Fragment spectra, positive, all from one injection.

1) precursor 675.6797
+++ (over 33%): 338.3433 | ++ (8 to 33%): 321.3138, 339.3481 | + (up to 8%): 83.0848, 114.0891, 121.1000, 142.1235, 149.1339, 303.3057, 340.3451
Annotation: Composition C44H87N2O2+; not identified further. Eluted at 7.4 min.
Fragment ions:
- 83.0848 C6H11+
- 142.1235 C8H16NO+
- 303.3057 C22H39+
- 321.3138 C22H41O+
- 338.3433 C22H44NO+

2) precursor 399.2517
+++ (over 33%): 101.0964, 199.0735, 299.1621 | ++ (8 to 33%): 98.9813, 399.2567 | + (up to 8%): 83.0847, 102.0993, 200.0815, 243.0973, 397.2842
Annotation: Formula C18H39O7P, ion [M+H]+. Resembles Tri(butoxyethyl)phosphate (CCCCOCCOP(=O)(OCCOCCCC)OCCOCCCC) but not peak for peak; possibly an isomer. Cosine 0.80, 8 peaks. Eluted at 11.7 min.
Fragment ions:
- 83.0847 C6H11+
- 101.0964 C6H13O+
- 199.0735 C6H16O5P+
- 299.1621 C12H28O6P+ loss of C6H12O

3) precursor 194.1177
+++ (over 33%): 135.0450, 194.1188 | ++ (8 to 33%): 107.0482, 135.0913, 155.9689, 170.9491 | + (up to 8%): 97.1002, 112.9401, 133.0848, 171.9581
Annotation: Composition C11H16NO2+; not identified further. Eluted at 5.6 min.
Fragment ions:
- 97.1002 C7H13+ loss of C4H3NO2
- 107.0482 C7H7O+ loss of C4H9NO
- 135.0450 C8H7O2+ loss of C3H9N
- 194.1188 C11H16NO2+ precursor

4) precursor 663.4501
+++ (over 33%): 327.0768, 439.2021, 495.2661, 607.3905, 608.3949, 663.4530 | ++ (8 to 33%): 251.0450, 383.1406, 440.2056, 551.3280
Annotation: Tris(2,4-di-tert-butylphenyl)phosphate, C42H63O4P, [M+H]+, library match (level 2). SMILES CC(C)(C)c1ccc(OP(=O)(Oc2ccc(C(C)(C)C)cc2C(C)(C)C)Oc2ccc(C(C)(C)C)cc2C(C)(C)C)c(C(C)(C)C)c1. Eluted at 9.4 min.
Fragment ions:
- 327.0768 C18H16O4P+
- 383.1406 C22H24O4P+
- 439.2021 C26H32O4P+
- 495.2661 C30H40O4P+ loss of C12H24
- 551.3280 C34H48O4P+ loss of C8H16
- 607.3905 C38H56O4P+ loss of C4H8

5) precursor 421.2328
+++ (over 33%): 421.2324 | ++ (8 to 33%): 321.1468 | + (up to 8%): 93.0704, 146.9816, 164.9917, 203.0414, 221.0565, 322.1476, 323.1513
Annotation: C18H39O7P, seen as [M+Na]+. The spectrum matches Tri(butoxyethyl)phosphate, CCCCOCCOP(=O)(OCCOCCCC)OCCOCCCC (MSI level 2). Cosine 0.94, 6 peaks. Eluted at 4.3 min.
Fragment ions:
- 146.9816 C2H5NaO4P+
- 421.2324 C18H39NaO7P+ precursor

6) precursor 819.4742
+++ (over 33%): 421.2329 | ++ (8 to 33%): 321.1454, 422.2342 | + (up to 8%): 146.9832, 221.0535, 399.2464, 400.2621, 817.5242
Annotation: Composition C36H78NaO14P2+; not identified further. Eluted at 4.3 min.
Fragment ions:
- 146.9832 C4H4O4P+
- 221.0535 C6H15NaO5P+

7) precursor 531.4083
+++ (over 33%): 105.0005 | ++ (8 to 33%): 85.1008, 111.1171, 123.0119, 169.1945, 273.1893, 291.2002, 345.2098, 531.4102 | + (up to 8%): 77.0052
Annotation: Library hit: CCCCCCCCCCCCOC(=O)CCSCCC(=O)OCCCCCCC(O)CCCCC; C30H58O5S; [M+H]+. Branching and double-bond position are not determined by this spectrum. Eluted at 8.2 min.
Fragment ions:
- 77.0052 C2H5OS+
- 85.1008 C6H13+
- 105.0005 C3H5O2S+
- 111.1171 C8H15+
- 123.0119 C3H7O3S+
- 169.1945 C12H25+
- 273.1893 C15H29O2S+
- 291.2002 C15H31O3S+
- 345.2098 C18H33O4S+ loss of C12H26O
- 531.4102 C30H59O5S+ precursor

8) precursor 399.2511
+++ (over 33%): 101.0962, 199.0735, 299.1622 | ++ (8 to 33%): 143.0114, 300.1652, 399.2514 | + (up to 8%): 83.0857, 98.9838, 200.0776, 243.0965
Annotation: Putatively Tri(butoxyethyl)phosphate (C18H39O7P, [M+H]+): CCCCOCCOP(=O)(OCCOCCCC)OCCOCCCC. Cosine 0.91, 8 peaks. Eluted at 4.3 min.
Fragment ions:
- 83.0857 C6H11+
- 98.9838 H4O4P+
- 101.0962 C6H13O+ from *CCOCCCC
- 199.0735 C6H16O5P+
- 299.1622 C12H28O6P+ from *OP(=O)(OCCOCCCC)OCCOCCCC
- 399.2514 C18H40O7P+ precursor

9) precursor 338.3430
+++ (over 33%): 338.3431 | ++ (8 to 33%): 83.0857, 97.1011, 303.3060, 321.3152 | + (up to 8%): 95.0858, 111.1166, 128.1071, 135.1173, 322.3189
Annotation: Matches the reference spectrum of FA 22:1 amide: C22H43NO, ion [M+H]+. Eluted at 7.4 min.
Fragment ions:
- 83.0857 C6H11+
- 95.0858 C7H11+
- 97.1011 C7H13+
- 111.1166 C8H15+
- 128.1071 C7H14NO+
- 135.1173 C10H15+
- 303.3060 C22H39+ loss of H2O + NH3
- 321.3152 C22H41O+ loss of NH3
- 338.3431 C22H44NO+ precursor

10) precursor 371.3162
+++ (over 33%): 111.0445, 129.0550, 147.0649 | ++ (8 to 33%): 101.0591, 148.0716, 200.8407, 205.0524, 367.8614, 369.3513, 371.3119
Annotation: Composition C22H43O4+; not identified further. Eluted at 5.1 min.
Fragment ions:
- 101.0591 C5H9O2+
- 111.0445 C6H7O2+
- 129.0550 C6H9O3+
- 147.0649 C6H11O4+
- 371.3119 C22H43O4+ precursor

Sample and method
MS platform: maXis
Method: RP C18 LC-MS/MS positive, maXis qTOF
Run type: blank
Project: AMG 500 antibiotics 09222016
